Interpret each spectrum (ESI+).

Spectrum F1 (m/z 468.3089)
104.1070;54.54 "C5H14NO+",184.0730;100.00 "C5H15NO4P+",258.1100;2.27,285.2420;3.78,
450.2977;9.28 "C22H45NO6P+ (H2O lost)",468.3082;20.89 "precursor"
Annotation?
Level 3: LPC 14:0 | C22H46NO7P | [M+H]+. It comes off at 13.1 min.

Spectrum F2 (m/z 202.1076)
91.0544;5.69 "C7H7+",100.0758;4.37 "C5H10NO+",128.0706;90.09 "C6H10NO2+ (C3H6O2 lost)",134.0185;18.73,
143.0315;3.06,156.1019;50.39 "C8H14NO2+ (CH2O2 lost)",174.0370;7.27,184.0966;3.05,
202.1072;100.00 "precursor"
Identity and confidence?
Composition C9H16NO4+; not identified further. Likely class: Carboxylic acids and derivatives. (p = 1.00). It comes off at 2.9 min.

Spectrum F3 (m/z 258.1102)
104.1071;100.00 "C5H14NO+",124.9997;3.04,184.0731;5.39 "C5H15NO4P+ (C3H6O2 lost)",258.1101;93.75 "precursor"
What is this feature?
Composition C8H21NO6P+; not identified further. Likely class: Glycerophospholipids. (p = 1.00). It comes off at 5.8 min.

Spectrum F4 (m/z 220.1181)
90.0551;85.21 "C3H8NO2+",95.0493;4.37 "C6H7O+",98.0237;13.37 "C4H4NO2+",103.0754;10.88 "C5H11O2+ (piece *C(O)C(C)(C)CO)",
113.0598;3.43 "C6H9O2+",116.0343;31.08 "C4H6NO3+ (piece *C(=O)NCCC(=O)O)",124.0757;18.10 "C7H10NO+ (C2H8O4 lost)",130.0499;6.88,
131.0532;3.92,142.0862;11.65 "C7H12NO2+ (C2H6O3 lost)",156.1019;3.81 "C8H14NO2+ (CH2O2 + H2O lost)",160.0968;7.64 "C7H14NO3+ (piece *CNC(=O)C(O)C(C)(C)CO)",
166.0862;7.20 "C9H12NO2+ (3 H2O lost)",174.1124;8.58 "C8H16NO3+ (CH2O2 lost)",184.0966;71.78 "C9H14NO3+ (2 H2O lost)",185.0637;2.21,
202.1071;100.00 "C9H16NO4+ (H2O lost)",220.1178;91.11 "precursor"
What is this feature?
[M+H]+ of pantothenic acid (C9H17NO5); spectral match. CC(C)(CO)C(O)C(=O)NCCC(=O)O. It comes off at 2.6 min.

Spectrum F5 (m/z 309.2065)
115.0390;35.79 "C5H7O3+",121.1012;2.82,133.1010;4.19 "C10H13+",161.0958;2.96,
165.0544;8.04 "C9H9O3+",175.1114;4.66 "C12H15O+",179.1065;3.66,193.1221;12.10 "C12H17O2+",
197.0804;4.56 "C10H13O4+",203.1062;4.68,221.1168;98.97 "C13H17O3+ (C5H12O lost)",249.1844;3.81,
253.1432;100.00 "C14H21O4+ (C4H8 lost)",277.1797;7.84 "C17H25O3+ (CH4O lost)",309.2054;35.99 "precursor"
Annotation?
Composition C18H29O4+; not identified further. (p = 0.99). It comes off at 10.0 min.

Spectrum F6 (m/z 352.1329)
91.0543;2.38,114.0373;9.69 "C5H8NS+",116.0708;5.28 "C5H10NO2+",120.0808;5.75 "C8H10N+",
148.0757;3.16,160.0426;100.00 "C6H10NO2S+",176.0705;27.54 "C10H10NO2+",217.0639;35.86 "C8H13N2O3S+",
220.0425;13.68 "C11H10NO2S+",317.0953;3.96,335.1060;13.29 "C16H19N2O4S+ (NH3 lost)"
Which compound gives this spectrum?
Composition C16H22N3O4S+; not identified further. (p = 1.00). It comes off at 2.7 min.
Structure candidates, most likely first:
  Penicillin G, CC1(C)SC2C(NC(=O)Cc3ccccc3)C(=O)N2C1C(=O)O as [M+NH4]+: 30%
  Epicillin, CC1(C)SC2C(NC(=O)C(N)C3=CCC=CC3)C(=O)N2C1C(=O)O as [M+H]+: 15%
  none of these: 55%

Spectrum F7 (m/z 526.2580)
162.0219;10.38 "C5H8NO3S+",179.0484;37.45,219.1742;100.00 "C15H23O+",233.0589;10.60,
238.0893;2.15,278.1573;3.55,308.0909;32.86 "C10H18N3O6S+",379.1683;3.12
Which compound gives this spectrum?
Ion C25H40N3O7S+, likely [M+H]+ of C25H39N3O7S; structure open. (p = 0.94). It comes off at 3.7 min.
Structure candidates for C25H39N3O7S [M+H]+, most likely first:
  CC(C)(C)c1cc(CSCC(NC(=O)CCC(N)C(=O)O)C(=O)NCC(=O)O)cc(C(C)(C)C)c1O: 30%
  none of these: 70%

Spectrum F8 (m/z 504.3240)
319.1096;4.16 "C17H20O4P+",375.1715;100.00 "C21H28O4P+",431.2332;79.10 "C25H36O4P+ (C4H11N lost)",487.2955;20.32 "C29H44O4P+ (NH3 lost)"
Identity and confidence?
Tentative composition C29H47NO4P+. (p = 0.59). It comes off at 12.7 min.

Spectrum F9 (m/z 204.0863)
119.0568;5.56,126.0548;95.70 "C6H8NO2+ (C2H6O3 lost)",127.0385;5.81 "C6H7O3+ (C2H7NO2 lost)",138.0548;100.00 "C7H8NO2+ (CH6O3 lost)",
144.0653;45.21 "C6H10NO3+ (C2H4O2 lost)",168.0654;16.50 "C8H10NO3+ (2 H2O lost)",184.9668;6.71,186.0216;23.35,
186.0761;27.78 "C8H12NO4+ (H2O lost)",204.0871;48.17 "precursor"
Best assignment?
C8H15NO6, seen as [M+H-H2O]+. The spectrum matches N-acetylglucosamine, CC(=O)NC1C(O)OC(CO)C(O)C1O (MSI level 2). Could also be N-Acetyl-D-Mannosamine (CC(=O)NC(C=O)C(O)C(O)C(O)CO). Class: Organic oxygen compounds > Organooxygen compounds. It comes off at 2.5 min.

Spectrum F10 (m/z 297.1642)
91.0544;100.00 "C7H7+",105.0699;3.37,115.0543;2.01,117.0700;2.31,
129.0699;12.38 "C10H9+",141.0697;2.95,167.0855;9.83 "C13H11+",181.1010;20.18 "C14H13+",
193.1010;35.77 "C15H13+",205.1010;48.66 "C16H13+ (C7H8 lost)",219.1165;28.54 "C17H15+ (C6H6 lost)",297.1634;5.90 "precursor"
Best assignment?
Composition C23H21+; not identified further. (p = 0.94). It comes off at 13.4 min.

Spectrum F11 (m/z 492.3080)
104.1070;58.20 "C5H14NO+",105.1103;3.09,155.0101;2.12,184.0730;100.00 "C5H15NO4P+",
258.1096;2.27,309.2430;2.05,432.2197;3.28,433.2225;15.81,
474.2973;10.40 "C24H45NO6P+ (H2O lost)",492.3068;34.20 "precursor"
What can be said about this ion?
Level 3: LPC 16:2 | C24H46NO7P | [M+H]+. It comes off at 12.1 min.

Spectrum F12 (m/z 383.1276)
91.0542;26.32 "C7H7+",113.0055;14.58 "C5H5OS+",116.0706;21.45 "C5H10NO2+",131.0160;14.93 "C5H7O2S+",
139.0865;12.05 "C7H11N2O+",159.0914;14.20 "C10H11N2+",160.0425;15.37 "C6H10NO2S+",176.0703;22.38 "C10H10NO2+",
203.0810;100.00 "C11H11N2O2+",217.0966;19.59 "C12H13N2O2+",233.0919;12.30 "C12H13N2O3+",236.0370;10.13 "C11H10NO3S+",
239.1176;14.16 "C15H15N2O+",257.1281;16.71 "C15H17N2O2+",261.0867;19.78 "C13H13N2O4+",301.1177;31.52 "C16H17N2O4+ (CH6O2S lost)",
333.0903;11.45 "C16H17N2O4S+ (CH6O2 lost)",351.1004;22.50 "C16H19N2O5S+ (CH4O lost)"
Which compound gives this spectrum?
Ion C17H23N2O6S+, likely [M+H]+ of C17H22N2O6S; structure open. (p = 0.94). It comes off at 2.8 min.

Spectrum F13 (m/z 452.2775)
121.1013;2.05,135.1166;2.55,237.2207;2.55,280.2632;2.09,
311.2578;100.00 "C19H35O3+",392.2271;3.96,393.2300;2.16
Best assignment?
Fragments are those of a lysophosphatidylethanolamine. Mass fits LPE 16:1, C21H42NO7P, as [M+H]+. It comes off at 12.7 min.

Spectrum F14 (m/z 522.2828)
95.0856;3.75 "C7H11+",98.9842;4.01 "H4O4P+",106.0499;61.33 "C3H8NO3+",109.1010;3.10 "C8H13+",
121.1010;2.78,155.0102;11.78 "C3H8O5P+",173.0207;8.42 "C3H10O6P+",245.2264;3.17,
263.2364;9.33 "C18H31O+",337.2735;100.00 "C21H37O3+",350.2688;8.25 "C21H36NO3+"
What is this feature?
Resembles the [M+H]+ spectrum of LPS 18:0 (m/z 526.3139); the precursor differs by -H4. Formula C24H44NO9P, [M+H]+. Probably four fewer hydrogens (two more double bonds or rings); the site is not known. Treat the relationship as a lead only. It comes off at 11.1 min.

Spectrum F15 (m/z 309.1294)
97.0284;5.58 "C5H5O2+",126.0550;9.66 "C6H8NO2+",127.0388;3.11,128.0706;10.39 "C6H10NO2+",
130.0498;76.27 "C5H8NO3+",146.0810;9.63 "C6H12NO3+",147.0763;100.00 "C5H11N2O3+",172.0603;24.72 "C7H10NO4+",
174.0580;8.92,189.0867;25.17 "C7H13N2O4+",208.0599;14.26 "C10H10NO4+",225.0867;21.80 "C10H13N2O4+ (CH8O4 lost)",
226.0707;3.02,238.0707;7.38 "C11H12NO5+ (H9NO3 lost)",256.0813;6.96 "C11H14NO6+ (2 H2O + NH3 lost)",273.1078;16.41 "C11H17N2O6+ (2 H2O lost)",
291.1181;10.00 "C11H19N2O7+ (H2O lost)",309.1295;8.97 "precursor"
What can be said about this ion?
Ion C11H21N2O8+, likely [M+H]+ of C11H20N2O8; structure open. (p = 0.94). It comes off at 2.6 min.
Structure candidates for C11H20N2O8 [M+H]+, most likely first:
  NC(=O)CCC(NCC1(O)OCC(O)C(O)C1O)C(=O)O: 12%
  NC(=O)CCC(NCC(=O)C(O)C(O)C(O)CO)C(=O)O: 10%
  NC(=O)CCC(NC(C=O)C(O)C(O)C(O)CO)C(=O)O (in silico): 9%
  NC(=O)CCC(NC1OC(CO)C(O)C(O)C1O)C(=O)O: 5%
  none of these: 64%

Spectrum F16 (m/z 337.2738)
91.0543;13.15 "C7H7+",93.0700;24.87 "C7H9+",95.0856;79.59 "C7H11+",97.1012;15.43 "C7H13+",
105.0699;11.51 "C8H9+",107.0853;20.96 "C8H11+",109.1012;53.52 "C8H13+",114.1028;13.76,
119.0854;18.04 "C9H11+",121.1010;18.21 "C9H13+",123.1167;24.83 "C9H15+",133.1012;22.11 "C10H13+",
135.1166;16.44 "C10H15+",137.1323;12.29 "C10H17+",161.1326;12.05 "C12H17+",173.1394;32.32,
263.2368;12.48 "C18H31O+ (C3H6O2 lost)",337.2730;100.00 "precursor"
Identity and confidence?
Composition C21H37O3+; not identified further. (p = 0.99). It comes off at 10.6 min.

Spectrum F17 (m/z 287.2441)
100.0758;15.49 "C5H10NO+",171.1490;100.00 "C9H19N2O+",177.0672;27.83,269.2333;7.92 "C14H29N4O+ (H2O lost)",
287.2440;57.18 "precursor"
What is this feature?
Ion C14H31N4O2+, likely [M+H]+ of C14H30N4O2; structure open. (p = 0.99). It comes off at 6.5 min.
Structure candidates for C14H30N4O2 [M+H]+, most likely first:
  N1,N12-Diacetylspermine, CC(=O)NCCCNCCCCNCCCNC(C)=O: 52%
  none of these: 48%

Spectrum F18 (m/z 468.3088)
104.1070;53.91 "C5H14NO+",184.0730;100.00 "C5H15NO4P+",258.1101;2.41,285.2420;4.02 "C17H33O3+",
450.2975;9.39 "C22H45NO6P+ (H2O lost)",468.3080;20.78 "precursor"
Best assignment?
LPC 14:0, C22H46NO7P, [M+H]+; lysophosphatidylcholine by its class-specific fragments. It comes off at 12.1 min.

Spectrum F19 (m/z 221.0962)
91.0543;2.22 "C7H7+",105.0335;0.81 "C7H5O+",105.0698;0.83 "C8H9+",115.0542;2.58 "C9H7+",
118.9834;0.84,128.0620;0.68,137.0821;1.06,143.0495;0.83 "C10H7O+ (C6H6 lost)",
143.0855;6.93,161.0302;0.54,161.0818;0.54,178.0774;2.83 "C14H10+•",
193.1009;10.11 "C15H13+ (CO lost)",203.0850;1.74 "C16H11+ (H2O lost)",221.0958;100.00 "precursor"
Best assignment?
Composition C16H13O+; not identified further. (p = 1.00). It comes off at 12.2 min.

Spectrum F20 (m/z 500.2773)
91.0543;15.61 "C7H7+",93.0699;18.42 "C7H9+",95.0855;15.72 "C7H11+",105.0699;15.39 "C8H9+",
107.0855;16.92 "C8H11+",117.0697;15.21 "C9H9+",119.0854;21.74 "C9H11+",121.1010;12.38 "C9H13+",
129.0545;19.08 "C6H9O3+",131.0854;22.12 "C10H11+",133.1011;14.59 "C10H13+",135.0803;10.82 "C9H11O+",
145.1010;16.42 "C11H13+",159.1166;16.10 "C12H15+",201.1633;12.66 "C15H21+",328.2629;24.54 "C22H34NO+",
359.2575;100.00 "C23H35O3+",441.2390;10.45 "C23H38O6P+ (C2H5NO lost)"
Best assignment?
Level 3: LPE 20:5 | C25H42NO7P | [M+H]+. It comes off at 12.0 min.

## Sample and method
Organism or sample type: Homo sapiens
Acquired on: LTQ Orbitrap Velos
Material: cultured lung cells, lipid extract
Time: 36 h
Treatment: mock infection
Extract: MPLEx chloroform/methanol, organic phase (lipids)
Strain: Calu-3
Method: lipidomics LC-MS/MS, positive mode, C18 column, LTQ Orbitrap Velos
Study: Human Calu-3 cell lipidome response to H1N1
